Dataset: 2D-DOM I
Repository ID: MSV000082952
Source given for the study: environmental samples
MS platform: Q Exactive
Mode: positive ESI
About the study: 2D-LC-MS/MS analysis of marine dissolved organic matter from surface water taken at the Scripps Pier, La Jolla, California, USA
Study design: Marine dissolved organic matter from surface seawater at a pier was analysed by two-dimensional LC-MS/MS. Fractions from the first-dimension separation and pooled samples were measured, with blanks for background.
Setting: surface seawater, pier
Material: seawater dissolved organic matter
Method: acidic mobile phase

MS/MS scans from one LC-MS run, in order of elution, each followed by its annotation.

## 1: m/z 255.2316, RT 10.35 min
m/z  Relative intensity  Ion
81.071  37  C6H9+
83.086  29  C6H11+
95.086  70  C7H11+
97.102  27  C7H13+
107.086  30  C8H11+
109.102  100  C8H13+
121.101  33  C9H13+
123.117  87  C9H15+
135.117  40  C10H15+
137.133  36  C10H17+
149.133  37
163.148  28
177.164  40  C13H21+ (C3H10O2 lost)
219.211  35  C16H27+ (2 H2O lost)
Result: Ion formula C16H31O2+; adduct and structure open.

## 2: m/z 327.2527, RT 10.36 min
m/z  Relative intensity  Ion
81.071  9  C6H9+
83.086  7  C6H11+
95.016  14
95.086  25  C7H11+
97.102  7  C7H13+
109.102  8  C8H13+
121.102  9  C9H13+
135.081  33  C9H11O+
135.117  9  C10H15+
181.102  7
207.081  22
263.237  24  C18H31O+ (CH2O2 + H2O lost)
291.232  100  C19H31O2+ (2 H2O lost)
292.235  12
Result: Ion formula C19H35O4+; adduct and structure open.

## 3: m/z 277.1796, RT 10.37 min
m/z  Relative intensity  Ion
89.024  11  C3H5O3+
121.102  10  C9H13+
149.023  72  C8H5O3+
161.096  100  C11H13O+
165.055  40  C9H9O3+
175.112  23  C12H15O+
179.107  26  C11H15O2+ (C6H10O lost)
185.133  14  C14H17+ (C3H8O3 lost)
203.107  63  C13H15O2+ (C4H10O lost)
219.138  12  C14H19O2+ (C3H6O lost)
221.117  89  C13H17O3+ (C4H8 lost)
241.196  11
259.206  40
277.180  15  C17H25O3+ precursor
Result: Ion formula C17H25O3+; adduct and structure open.

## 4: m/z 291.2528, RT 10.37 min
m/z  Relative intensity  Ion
81.071  8  C6H9+
85.102  13  C6H13+
89.060  53
95.086  100  C7H11+
107.086  11  C8H11+
109.102  14  C8H13+
121.101  13  C9H13+
135.117  8  C10H15+
151.097  10  C6H15O4+
175.058  13
189.073  13
203.089  25
217.104  20
273.221  14
Result: Ion C16H35O4+, likely [M+H]+ of C16H34O4; structure open.
Structure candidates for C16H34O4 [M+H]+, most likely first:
- 2-[2-(2-decoxyethoxy)ethoxy]ethanol, CCCCCCCCCCOCCOCCOCCO 0.10
- other 0.90

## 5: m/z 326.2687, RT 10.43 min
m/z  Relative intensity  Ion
89.060  10
91.055  14  C7H7+
95.086  3
98.984  6
107.071  13  C4H11O3+
119.086  100  C9H11+
123.117  3
156.175  6  C10H22N+
163.133  39  C8H19O3+
170.191  5  C11H24N+
195.139  5  C12H19O2+
245.227  3
253.145  5
291.232  9  C19H31O2+ (H2O + NH3 lost)
Result: Best ion formula, uncertain: C19H36NO3+.

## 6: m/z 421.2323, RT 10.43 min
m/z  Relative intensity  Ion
95.086  1
141.089  1
146.982  30  C2H5NaO4P+
150.090  1
203.045  5  C6H13NaO4P+
221.055  11  C6H15NaO5P+
233.152  1
269.872  1
312.097  1
321.144  31  C12H27NaO6P+
389.222  1
410.203  1
421.233  100  C18H39NaO7P+ precursor
Result: Ion C18H39NaO7P+, likely [M+Na]+ of C18H39O7P; structure open. Likely class: Organic phosphoric acids and derivatives.
Structure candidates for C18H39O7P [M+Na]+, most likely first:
- Tri(butoxyethyl)phosphate, CCCCOCCOP(=O)(OCCOCCCC)OCCOCCCC 0.17
- other 0.83

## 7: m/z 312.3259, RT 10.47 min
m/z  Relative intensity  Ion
83.086  8  C6H11+
97.102  3
98.984  2
142.159  12  C9H20N+
156.175  100  C10H22N+
170.190  12  C11H24N+
195.138  3
235.115  3
295.227  4
Result: Ion formula C20H42NO+; adduct and structure open.

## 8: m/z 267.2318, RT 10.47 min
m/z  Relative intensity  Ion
81.070  47  C6H9+
83.086  39  C6H11+
85.065  38  C5H9O+
95.086  83  C7H11+
97.102  25  C7H13+
98.985  47
107.086  27  C8H11+
109.102  100  C8H13+
121.102  27  C9H13+
123.117  50  C9H15+
135.117  32  C10H15+
151.148  18  C11H19+
191.179  20  C14H23+ (C3H8O2 lost)
231.211  24  C17H27+ (2 H2O lost)
Result: Ion C17H31O2+, likely [M+H]+ of C17H30O2; structure open.

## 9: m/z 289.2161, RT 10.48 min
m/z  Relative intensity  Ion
85.065  66
113.060  23
131.086  20  C10H11+
133.101  27  C10H13+
145.101  20  C11H13+
147.117  22  C11H15+
171.117  23  C13H15+
197.132  32
213.164  24  C16H21+ (C3H8O2 lost)
215.143  25  C15H19O+ (C4H10O lost)
227.180  20  C17H23+ (C2H6O2 lost)
229.195  22
253.195  45  C19H25+ (2 H2O lost)
271.206  100  C19H27O+ (H2O lost)
Result: Tentative: Dehydroepiandrosterone (C19H28O2, [M+H]+), CC12CCC3C(CC=C4CC(O)CCC43C)C1CCC2=O, or a close isomer. Alternative with the same formula: androstanedione (CC12CCC3C(CCC4CC(=O)CCC43C)C1CCC2=O).

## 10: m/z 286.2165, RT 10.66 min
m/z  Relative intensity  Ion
95.086  3
109.102  4
174.092  100  C11H12NO+
269.247  6
286.217  75  C19H28NO+ precursor
Result: Ion formula C19H28NO+; adduct and structure open.

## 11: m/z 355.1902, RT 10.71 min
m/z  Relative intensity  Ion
91.054  11  C7H7+
105.070  12  C8H9+
129.070  69  C10H9+
131.086  5  C10H11+
135.081  8  C9H11O+
163.112  3
175.076  3
203.107  5  C13H15O2+
207.117  100  C16H15+
217.101  13
235.112  13  C17H15O+
263.107  5
281.154  19  C19H21O2+ (C3H6O2 lost)
285.009  4
Result: Ion C22H27O4+, likely [M+H]+ of C22H26O4; structure open.
Structure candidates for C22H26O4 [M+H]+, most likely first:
- CCOC(=O)C(CCC(C(=O)OCC)c1ccccc1)c1ccccc1 (in silico) 0.10
- other 0.90

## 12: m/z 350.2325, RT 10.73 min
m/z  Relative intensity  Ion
109.102  7  C8H13+
129.070  39  C10H9+
143.086  25  C11H11+
171.117  100  C13H15+
181.102  17  C14H13+
185.154  15  C11H21O2+
199.112  48
209.096  28
227.107  95
227.200  9
231.138  11  C15H19O2+
273.185  41  C18H25O2+ (C2H7NO2 lost)
287.237  20
305.248  38
Result: Ion C20H32NO4+, likely [M+NH4]+ of C20H28O4; structure open.
